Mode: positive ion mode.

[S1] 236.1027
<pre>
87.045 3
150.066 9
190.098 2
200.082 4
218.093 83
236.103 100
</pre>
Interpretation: Likely formula C11H13N3O3 ([M+H]+, ion C11H14N3O3+). Estimated probability 0.98. tR 0.8 min.
Assigned peaks: 236.103 = C11H14N3O3+ (precursor); 218.093 = C11H12N3O2+ (H2O lost); 200.082 = C11H10N3O+ (2 H2O lost); 150.066 = C7H8N3O+ (C4H6O2 lost)

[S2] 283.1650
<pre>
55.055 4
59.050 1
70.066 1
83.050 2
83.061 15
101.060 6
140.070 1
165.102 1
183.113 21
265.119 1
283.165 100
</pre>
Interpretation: Best ion formula, uncertain: C14H23N2O4+. Estimated probability 0.62. tR 0.8 min.
Structure candidates for C14H23N2O4 [M]+, most likely first: 0.16 Cc1n(CCCCC(=O)O)cc[n+]1CCCCC(=O)O (in silico); 0.84 none of these
Assigned peaks: 283.165 = C14H23N2O4+ (precursor); 183.113 = C9H15N2O2+ (C5H8O2 lost); 140.070 = C7H10NO2+ (C7H13NO2 lost); 101.060 = C5H9O2+ (C9H14N2O2 lost); 83.061 = C4H7N2+; 83.050 = C5H7O+; 70.066 = C4H8N+; 55.055 = C4H7+

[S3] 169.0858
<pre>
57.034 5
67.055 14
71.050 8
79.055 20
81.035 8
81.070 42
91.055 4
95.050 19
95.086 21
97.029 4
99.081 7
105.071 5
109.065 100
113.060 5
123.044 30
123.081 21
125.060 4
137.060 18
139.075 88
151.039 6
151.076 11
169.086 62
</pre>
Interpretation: Likely formula C9H12O3 ([M+H]+, ion C9H13O3+). Estimated probability 0.91. tR 0.8 min.
Assigned peaks: 169.086 = C9H13O3+ (precursor); 151.076 = C9H11O2+ (H2O lost); 139.075 = C8H11O2+ (CH2O lost); 137.060 = C8H9O2+ (CH4O lost); 125.060 = C7H9O2+ (C2H4O lost); 123.081 = C8H11O+ (CH2O2 lost); 123.044 = C7H7O2+ (C2H6O lost); 113.060 = C6H9O2+ (C3H4O lost); 109.065 = C7H9O+ (C2H4O2 lost); 105.071 = C8H9+ (CH2O2 + H2O lost); 99.081 = C6H11O+ (C3H2O2 lost); 97.029 = C5H5O2+ (C4H8O lost); 95.086 = C7H11+ (C2H2O3 lost); 95.050 = C6H7O+ (C3H6O2 lost); 91.055 = C7H7+ (C2H6O3 lost); 81.070 = C6H9+ (C3H4O3 lost); 81.035 = C5H5O+ (C4H8O2 lost); 79.055 = C6H7+ (C3H6O3 lost); 71.050 = C4H7O+ (C5H6O2 lost); 67.055 = C5H7+ (C4H6O3 lost); 57.034 = C3H5O+ (C6H8O2 lost)

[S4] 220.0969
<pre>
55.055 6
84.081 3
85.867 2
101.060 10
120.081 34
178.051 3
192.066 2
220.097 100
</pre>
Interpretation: Best ion formula, uncertain: C12H14NO3+. Another ion of the same compound would help confirm this. Estimated probability 0.61. tR 0.8 min.
Assigned peaks: 220.097 = C12H14NO3+ (precursor); 192.066 = C10H10NO3+ (C2H4 lost); 178.051 = C9H8NO3+ (C3H6 lost); 120.081 = C8H10N+ (C4H4O3 lost); 101.060 = C5H9O2+ (C7H5NO lost); 84.081 = C5H10N+ (C7H4O3 lost); 55.055 = C4H7+ (C8H7NO3 lost)

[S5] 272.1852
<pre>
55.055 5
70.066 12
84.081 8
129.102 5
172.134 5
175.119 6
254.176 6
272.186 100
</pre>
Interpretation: Best ion formula, uncertain: C14H26NO4+. Estimated probability 0.85. tR 0.9 min.
Assigned peaks: 272.186 = C14H26NO4+ (precursor); 254.176 = C14H24NO3+ (H2O lost); 172.134 = C9H18NO2+ (C5H8O2 lost); 84.081 = C5H10N+ (C9H16O4 lost); 70.066 = C4H8N+; 55.055 = C4H7+

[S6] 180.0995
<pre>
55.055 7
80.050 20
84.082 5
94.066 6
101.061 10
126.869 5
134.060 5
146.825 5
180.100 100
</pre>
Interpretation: Composition C8H15NNaO2+; not identified further. Another ion of the same compound would help confirm this. Estimated probability 0.98. tR 0.9 min.
Assigned peaks: 180.100 = C8H15NNaO2+ (precursor); 101.061 = C5H9O2+ (C3H6NNa lost); 94.066 = C6H8N+ (C2H7NaO2 lost); 84.082 = C5H10N+ (C3H5NaO2 lost); 80.050 = C5H6N+ (C3H9NaO2 lost); 55.055 = C4H7+ (C4H8NNaO2 lost)

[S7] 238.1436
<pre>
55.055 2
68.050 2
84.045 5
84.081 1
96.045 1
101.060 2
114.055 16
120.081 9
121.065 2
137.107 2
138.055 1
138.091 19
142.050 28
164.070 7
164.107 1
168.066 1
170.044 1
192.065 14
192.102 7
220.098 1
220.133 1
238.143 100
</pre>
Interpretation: Best ion formula, uncertain: C13H20NO3+. Estimated probability 0.87. tR 0.9 min.
Assigned peaks: 238.143 = C13H20NO3+ (precursor); 220.133 = C13H18NO2+ (H2O lost); 192.102 = C11H14NO2+ (C2H6O lost); 164.070 = C9H10NO2+ (C4H10O lost); 142.050 = C6H8NO3+ (C7H12 lost); 138.091 = C8H12NO+ (C5H8O2 lost); 138.055 = C7H8NO2+ (C6H12O lost); 121.065 = C8H9O+ (C5H11NO2 lost); 120.081 = C8H10N+ (C5H10O3 lost); 114.055 = C5H8NO2+ (C8H12O lost); 101.060 = C5H9O2+ (C8H11NO lost); 96.045 = C5H6NO+ (C8H14O2 lost); 84.045 = C4H6NO+ (C9H14O2 lost); 68.050 = C4H6N+ (C9H14O3 lost); 55.055 = C4H7+ (C9H13NO3 lost)

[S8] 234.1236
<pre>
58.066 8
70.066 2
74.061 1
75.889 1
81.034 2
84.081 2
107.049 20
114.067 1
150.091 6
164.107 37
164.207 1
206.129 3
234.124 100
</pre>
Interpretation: Likely formula C12H15N3O2 ([M+H]+, ion C12H16N3O2+). Estimated probability 0.75. tR 0.9 min.
Structure candidates for C12H15N3O2 [M+H]+, most likely first: 0.05 CC1(C)C(=O)NC(=N)N1Cc1cccc(O)c1; 0.05 CN1C(N)=NC(=O)C1(C)Cc1ccc(O)cc1 (in silico); 0.03 CC1(CCc2ccc(O)cc2)NC(=O)NC1=N; 0.87 none of these
Assigned peaks: 234.124 = C12H16N3O2+ (precursor); 206.129 = C11H16N3O+ (CO lost); 164.107 = C10H14NO+ (C2H2N2O lost); 150.091 = C9H12NO+ (C3H4N2O lost); 107.049 = C7H7O+ (C5H9N3O lost); 84.081 = C5H10N+ (C7H6N2O2 lost); 81.034 = C5H5O+ (C7H11N3O lost); 70.066 = C4H8N+ (C8H8N2O2 lost); 58.066 = C3H8N+ (C9H8N2O2 lost)

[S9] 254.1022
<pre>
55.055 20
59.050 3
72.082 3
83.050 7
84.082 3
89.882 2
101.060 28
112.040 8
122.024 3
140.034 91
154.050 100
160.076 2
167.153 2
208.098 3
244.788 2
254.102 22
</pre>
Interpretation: Composition C12H16NO5+; not identified further. Estimated probability 0.99. tR 0.9 min.
Assigned peaks: 254.102 = C12H16NO5+ (precursor); 154.050 = C7H8NO3+ (C5H8O2 lost); 140.034 = C6H6NO3+ (C6H10O2 lost); 112.040 = C5H6NO2+ (C7H10O3 lost); 101.060 = C5H9O2+ (C7H7NO3 lost); 83.050 = C5H7O+ (C7H9NO4 lost); 55.055 = C4H7+ (C8H9NO5 lost)

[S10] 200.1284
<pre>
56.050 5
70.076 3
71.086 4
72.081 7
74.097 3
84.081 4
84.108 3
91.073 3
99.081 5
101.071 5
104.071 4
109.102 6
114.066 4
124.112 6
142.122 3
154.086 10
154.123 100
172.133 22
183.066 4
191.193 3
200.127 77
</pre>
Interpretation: Composition C10H18NO3+; not identified further. Estimated probability 1.00. tR 1.0 min.
Assigned peaks: 200.127 = C10H18NO3+ (precursor); 172.133 = C9H18NO2+ (CO lost); 154.123 = C9H16NO+ (CH2O2 lost); 154.086 = C8H12NO2+ (C2H6O lost); 124.112 = C8H14N+ (C2H4O3 lost); 109.102 = C8H13+ (C2H5NO3 lost); 104.071 = C4H10NO2+ (C6H8O lost); 99.081 = C6H11O+ (C4H7NO2 lost); 72.081 = C4H10N+ (C6H8O3 lost); 71.086 = C5H11+ (C5H7NO3 lost); 56.050 = C3H6N+ (C7H12O3 lost)

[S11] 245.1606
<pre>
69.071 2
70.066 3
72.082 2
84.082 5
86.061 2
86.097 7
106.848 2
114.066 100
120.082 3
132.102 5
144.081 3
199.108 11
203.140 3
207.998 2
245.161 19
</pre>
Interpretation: Likely formula C10H20N4O3 ([M+H]+, ion C10H21N4O3+). Estimated probability 0.97. tR 1.0 min.
Structure candidates for C10H20N4O3 [M+H]+, most likely first: 0.11 CCC(C)C(NC(=O)CN(C)C(=N)N)C(=O)O; 0.10 CC(C)CC(NC(=O)CN(C)C(=N)N)C(=O)O; 0.79 none of these
Assigned peaks: 245.161 = C10H21N4O3+ (precursor); 199.108 = C9H15N2O3+ (CH6N2 lost); 132.102 = C6H14NO2+ (C4H7N3O lost); 114.066 = C4H8N3O+ (C6H13NO2 lost); 86.097 = C5H12N+ (C5H9N3O3 lost); 84.082 = C5H10N+ (C5H11N3O3 lost)

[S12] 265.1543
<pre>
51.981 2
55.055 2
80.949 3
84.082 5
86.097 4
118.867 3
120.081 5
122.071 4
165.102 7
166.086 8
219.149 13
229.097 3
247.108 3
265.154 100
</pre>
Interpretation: Composition C14H21N2O3+; not identified further. Estimated probability 0.96. tR 1.0 min.
Assigned peaks: 265.154 = C14H21N2O3+ (precursor); 219.149 = C13H19N2O+ (CH2O2 lost); 166.086 = C9H12NO2+ (C5H9NO lost); 165.102 = C9H13N2O+ (C5H8O2 lost); 120.081 = C8H10N+ (C6H11NO3 lost); 86.097 = C5H12N+ (C9H9NO3 lost); 84.082 = C5H10N+ (C9H11NO3 lost); 55.055 = C4H7+

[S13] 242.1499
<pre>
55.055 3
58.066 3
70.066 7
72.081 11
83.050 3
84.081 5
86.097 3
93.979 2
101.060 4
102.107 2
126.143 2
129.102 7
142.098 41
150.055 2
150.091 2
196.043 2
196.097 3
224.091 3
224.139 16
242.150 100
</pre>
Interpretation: Composition C11H20N3O3+; not identified further. Estimated probability 0.94. tR 1.0 min.
Assigned peaks: 242.150 = C11H20N3O3+ (precursor); 224.139 = C11H18N3O2+ (H2O lost); 196.097 = C10H14NO3+ (CH6N2 lost); 150.091 = C9H12NO+ (C2H8N2O2 lost); 150.055 = C8H8NO2+ (C3H12N2O lost); 142.098 = C6H12N3O+ (C5H8O2 lost); 129.102 = C6H13N2O+ (C5H7NO2 lost); 101.060 = C5H9O2+ (C6H11N3O lost); 86.097 = C5H12N+ (C6H8N2O3 lost); 84.081 = C5H10N+ (C6H10N2O3 lost); 83.050 = C5H7O+ (C6H13N3O2 lost); 72.081 = C4H10N+ (C7H10N2O3 lost); 70.066 = C4H8N+ (C7H12N2O3 lost); 58.066 = C3H8N+ (C8H12N2O3 lost); 55.055 = C4H7+ (C7H13N3O3 lost)

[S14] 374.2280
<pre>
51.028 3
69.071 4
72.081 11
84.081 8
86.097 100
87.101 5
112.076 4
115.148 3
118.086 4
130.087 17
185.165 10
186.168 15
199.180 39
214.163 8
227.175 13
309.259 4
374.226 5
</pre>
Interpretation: Likely formula C17H31N3O6 ([M+H]+, ion C17H32N3O6+). Estimated probability 0.92. tR 1.0 min.
Structure candidates for C17H31N3O6 [M+H]+, most likely first: 0.06 Ile-Ile-Glu, CCC(C)C(N)C(=O)NC(C(=O)NC(CCC(=O)O)C(=O)O)C(C)CC; 0.06 Leu-Leu-Glu, CC(C)CC(N)C(=O)NC(CC(C)C)C(=O)NC(CCC(=O)O)C(=O)O; 0.05 Ile-Leu-Glu, CCC(C)C(N)C(=O)NC(CC(C)C)C(=O)NC(CCC(=O)O)C(=O)O; 0.83 none of these
Assigned peaks: 374.226 = C17H32N3O6+ (precursor); 227.175 = C12H23N2O2+ (C5H9NO4 lost); 199.180 = C11H23N2O+ (C6H9NO5 lost); 185.165 = C10H21N2O+ (C7H11NO5 lost); 130.087 = C6H12NO2+; 112.076 = C6H10NO+; 86.097 = C5H12N+; 84.081 = C5H10N+; 72.081 = C4H10N+

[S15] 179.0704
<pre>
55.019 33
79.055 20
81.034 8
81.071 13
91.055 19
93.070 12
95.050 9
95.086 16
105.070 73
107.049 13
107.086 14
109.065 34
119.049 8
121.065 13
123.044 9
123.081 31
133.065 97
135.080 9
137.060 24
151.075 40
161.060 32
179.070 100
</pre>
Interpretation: Composition C10H11O3+; not identified further. Estimated probability 1.00. tR 1.1 min.
Assigned peaks: 179.070 = C10H11O3+ (precursor); 161.060 = C10H9O2+ (H2O lost); 151.075 = C9H11O2+ (CO lost); 137.060 = C8H9O2+ (C2H2O lost); 135.080 = C9H11O+ (CO2 lost); 133.065 = C9H9O+ (CH2O2 lost); 123.081 = C8H11O+ (C2O2 lost); 123.044 = C7H7O2+ (C3H4O lost); 121.065 = C8H9O+ (C2H2O2 lost); 119.049 = C8H7O+ (C2H4O2 lost); 109.065 = C7H9O+ (C3H2O2 lost); 107.086 = C8H11+ (C2O3 lost); 107.049 = C7H7O+ (C3H4O2 lost); 105.070 = C8H9+ (C2H2O3 lost); 95.086 = C7H11+ (C3O3 lost); 95.050 = C6H7O+ (C4H4O2 lost); 93.070 = C7H9+ (C3H2O3 lost); 91.055 = C7H7+ (C3H4O3 lost); 81.071 = C6H9+ (C4H2O3 lost); 81.034 = C5H5O+ (C5H6O2 lost); 79.055 = C6H7+ (C4H4O3 lost); 55.019 = C3H3O+ (C7H8O2 lost)

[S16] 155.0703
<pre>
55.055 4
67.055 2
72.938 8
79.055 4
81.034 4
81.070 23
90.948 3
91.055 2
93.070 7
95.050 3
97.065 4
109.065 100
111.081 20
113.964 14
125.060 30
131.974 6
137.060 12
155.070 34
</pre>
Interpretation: Composition C8H11O3+; not identified further. Estimated probability 0.99. tR 1.1 min.
Assigned peaks: 155.070 = C8H11O3+ (precursor); 137.060 = C8H9O2+ (H2O lost); 125.060 = C7H9O2+ (CH2O lost); 111.081 = C7H11O+ (CO2 lost); 109.065 = C7H9O+ (CH2O2 lost); 93.070 = C7H9+ (CH2O3 lost); 81.070 = C6H9+ (C2H2O3 lost); 79.055 = C6H7+ (C2H4O3 lost)

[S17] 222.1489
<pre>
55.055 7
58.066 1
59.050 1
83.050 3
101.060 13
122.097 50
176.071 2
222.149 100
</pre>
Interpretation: Composition C13H20NO2+; not identified further. Estimated probability 1.00. tR 1.1 min.
Structure candidates for C13H20NO2 [M]+, most likely first: 0.14 Cc1cc(C)[n+](CCCCC(=O)O)c(C)c1 (in silico); 0.86 none of these
Assigned peaks: 222.149 = C13H20NO2+ (precursor); 122.097 = C8H12N+ (C5H8O2 lost); 101.060 = C5H9O2+ (C8H11N lost); 83.050 = C5H7O+ (C8H13NO lost); 55.055 = C4H7+ (C9H13NO2 lost)

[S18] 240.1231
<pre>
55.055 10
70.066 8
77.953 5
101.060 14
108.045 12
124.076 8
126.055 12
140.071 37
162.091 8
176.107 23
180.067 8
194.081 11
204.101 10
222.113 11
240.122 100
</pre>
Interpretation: Best ion formula, uncertain: C12H18NO4+. Estimated probability 0.77. tR 1.2 min.
Assigned peaks: 240.122 = C12H18NO4+ (precursor); 222.113 = C12H16NO3+ (H2O lost); 194.081 = C10H12NO3+ (C2H6O lost); 180.067 = C9H10NO3+ (C3H8O lost); 176.107 = C11H14NO+ (CH2O2 + H2O lost); 162.091 = C10H12NO+ (C2H6O3 lost); 140.071 = C7H10NO2+ (C5H8O2 lost); 126.055 = C6H8NO2+ (C6H10O2 lost); 124.076 = C7H10NO+ (C5H8O3 lost); 108.045 = C6H6NO+ (C6H12O3 lost); 101.060 = C5H9O2+ (C7H9NO2 lost); 70.066 = C4H8N+ (C8H10O4 lost); 55.055 = C4H7+ (C8H11NO4 lost)

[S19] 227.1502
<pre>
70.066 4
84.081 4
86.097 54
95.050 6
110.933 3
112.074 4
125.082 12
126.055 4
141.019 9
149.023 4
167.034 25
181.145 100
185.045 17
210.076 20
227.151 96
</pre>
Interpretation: Likely formula C10H18N4O2 ([M+H]+, ion C10H19N4O2+). Estimated probability 0.95. tR 1.2 min.
Structure candidates for C10H18N4O2 [M+H]+, most likely first: 0.32 CC(C)CC(NCc1cn(C)nn1)C(=O)O; 0.03 CC(C)CC(NCc1ncnn1C)C(=O)O; 0.65 none of these
Assigned peaks: 227.151 = C10H19N4O2+ (precursor); 181.145 = C9H17N4+ (CH2O2 lost); 125.082 = C5H9N4+ (C5H10O2 lost); 95.050 = C6H7O+ (C4H12N4O lost); 86.097 = C5H12N+ (C5H7N3O2 lost)

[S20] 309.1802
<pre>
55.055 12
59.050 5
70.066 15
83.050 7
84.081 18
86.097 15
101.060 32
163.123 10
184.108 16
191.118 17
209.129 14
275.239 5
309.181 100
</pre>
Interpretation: Composition C16H25N2O4+; not identified further. Estimated probability 0.98. tR 1.2 min.
Assigned peaks: 309.181 = C16H25N2O4+ (precursor); 209.129 = C11H17N2O2+ (C5H8O2 lost); 191.118 = C11H15N2O+ (C5H10O3 lost); 163.123 = C10H15N2+ (C6H10O4 lost); 101.060 = C5H9O2+; 86.097 = C5H12N+; 84.081 = C5H10N+; 83.050 = C5H7O+; 70.066 = C4H8N+; 59.050 = C3H7O+; 55.055 = C4H7+

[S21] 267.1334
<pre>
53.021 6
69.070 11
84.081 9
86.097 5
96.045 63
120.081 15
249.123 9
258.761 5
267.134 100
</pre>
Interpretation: Likely formula C13H18N2O4 ([M+H]+, ion C13H19N2O4+). Estimated probability 0.86. tR 1.2 min.
Assigned peaks: 267.134 = C13H19N2O4+ (precursor); 249.123 = C13H17N2O3+ (H2O lost); 120.081 = C8H10N+ (C5H9NO4 lost); 96.045 = C5H6NO+ (C8H13NO3 lost); 86.097 = C5H12N+ (C8H7NO4 lost); 84.081 = C5H10N+ (C8H9NO4 lost); 69.070 = C5H9+ (C8H10N2O4 lost)

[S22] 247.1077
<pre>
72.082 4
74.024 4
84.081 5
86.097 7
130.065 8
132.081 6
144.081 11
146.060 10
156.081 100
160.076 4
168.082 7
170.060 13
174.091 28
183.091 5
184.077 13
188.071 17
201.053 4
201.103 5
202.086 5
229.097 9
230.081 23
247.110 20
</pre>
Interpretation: Likely formula C13H14N2O3 ([M+H]+, ion C13H15N2O3+). Estimated probability 0.94. tR 1.3 min.
Structure candidates for C13H14N2O3 [M+H]+, most likely first: 0.43 O=C(O)C1Cc2c([nH]c3ccccc23)C(CO)N1; 0.04 2-amino-5-(1H-indol-3-yl)-4-oxopentanoic acid, NC(CC(=O)Cc1c[nH]c2ccccc12)C(=O)O; 0.53 none of these
Assigned peaks: 247.110 = C13H15N2O3+ (precursor); 230.081 = C13H12NO3+ (NH3 lost); 229.097 = C13H13N2O2+ (H2O lost); 202.086 = C12H12NO2+ (CH3NO lost); 201.103 = C12H13N2O+ (CH2O2 lost); 188.071 = C11H10NO2+ (C2H5NO lost); 184.077 = C12H10NO+ (CH5NO2 lost); 183.091 = C12H11N2+ (CH2O2 + H2O lost); 174.091 = C11H12NO+ (C2H3NO2 lost); 170.060 = C11H8NO+ (C2H7NO2 lost); 168.082 = C12H10N+ (CH5NO3 lost); 160.076 = C10H10NO+ (C3H5NO2 lost); 156.081 = C11H10N+ (C2H5NO3 lost); 146.060 = C9H8NO+ (C4H7NO2 lost); 144.081 = C10H10N+ (C3H5NO3 lost); 132.081 = C9H10N+ (C4H5NO3 lost); 130.065 = C9H8N+ (C4H7NO3 lost); 84.081 = C5H10N+ (C8H5NO3 lost); 74.024 = C2H4NO2+ (C11H11NO lost); 72.082 = C4H10N+ (C9H5NO3 lost)

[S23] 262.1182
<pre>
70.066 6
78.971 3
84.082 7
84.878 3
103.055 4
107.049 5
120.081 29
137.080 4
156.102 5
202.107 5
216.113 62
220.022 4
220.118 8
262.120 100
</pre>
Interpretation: Likely formula C13H15N3O3 ([M+H]+, ion C13H16N3O3+). Estimated probability 0.82. tR 1.3 min.
Assigned peaks: 262.120 = C13H16N3O3+ (precursor); 216.113 = C12H14N3O+ (CH2O2 lost); 120.081 = C8H10N+ (C5H6N2O3 lost); 107.049 = C7H7O+ (C6H9N3O2 lost); 103.055 = C8H7+ (C5H9N3O3 lost); 84.082 = C5H10N+ (C8H6N2O3 lost); 70.066 = C4H8N+ (C9H8N2O3 lost)

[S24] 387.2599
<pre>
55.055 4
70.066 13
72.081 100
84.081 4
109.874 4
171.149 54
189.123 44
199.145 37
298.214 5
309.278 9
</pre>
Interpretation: Likely formula C18H34N4O5 ([M+H]+, ion C18H35N4O5+). Estimated probability 0.99. tR 1.3 min.
Structure candidates for C18H34N4O5 [M+H]+, most likely first: 0.14 CC(NC(=O)C(NC(=O)C(NC(=O)C(N)C(C)C)C(C)C)C(C)C)C(=O)O (in silico); 0.86 none of these
Assigned peaks: 298.214 = C15H28N3O3+ (C3H7NO2 lost); 199.145 = C10H19N2O2+ (C8H16N2O3 lost); 189.123 = C8H17N2O3+ (C10H18N2O2 lost); 171.149 = C9H19N2O+; 84.081 = C5H10N+; 72.081 = C4H10N+; 70.066 = C4H8N+; 55.055 = C4H7+

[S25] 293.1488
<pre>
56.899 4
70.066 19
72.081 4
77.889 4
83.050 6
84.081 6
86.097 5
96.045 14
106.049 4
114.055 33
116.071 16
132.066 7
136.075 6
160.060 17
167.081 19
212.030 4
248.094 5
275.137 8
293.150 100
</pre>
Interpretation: Composition C15H21N2O4+; not identified further. Estimated probability 0.99. tR 1.4 min.
Structure candidates for C15H20N2O4 [M+H]+, most likely first: 0.17 O=C(O)C1CCCN1C(=O)CCCCn1ccccc1=O; 0.83 none of these
Assigned peaks: 293.150 = C15H21N2O4+ (precursor); 167.081 = C8H11N2O2+ (C7H10O2 lost); 160.060 = C6H10NO4+ (C9H11N lost); 136.075 = C8H10NO+ (C7H11NO3 lost); 132.066 = C5H10NO3+ (C10H11NO lost); 116.071 = C5H10NO2+ (C10H11NO2 lost); 114.055 = C5H8NO2+ (C10H13NO2 lost); 96.045 = C5H6NO+ (C10H15NO3 lost); 86.097 = C5H12N+; 84.081 = C5H10N+; 83.050 = C5H7O+; 72.081 = C4H10N+; 70.066 = C4H8N+

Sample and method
Organism or sample type: Homo sapiens
Instrument: Q Exactive
Run details: extract: methanol-water (1:1); material: feces; time: visit T2; treatment: anti-inflammatory diet; method: C18 reverse phase, ESI positive, Q Exactive; clinical group: rheumatoid arthritis
Project: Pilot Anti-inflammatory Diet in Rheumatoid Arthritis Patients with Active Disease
Keywords: rheumatoid arthritis, diet
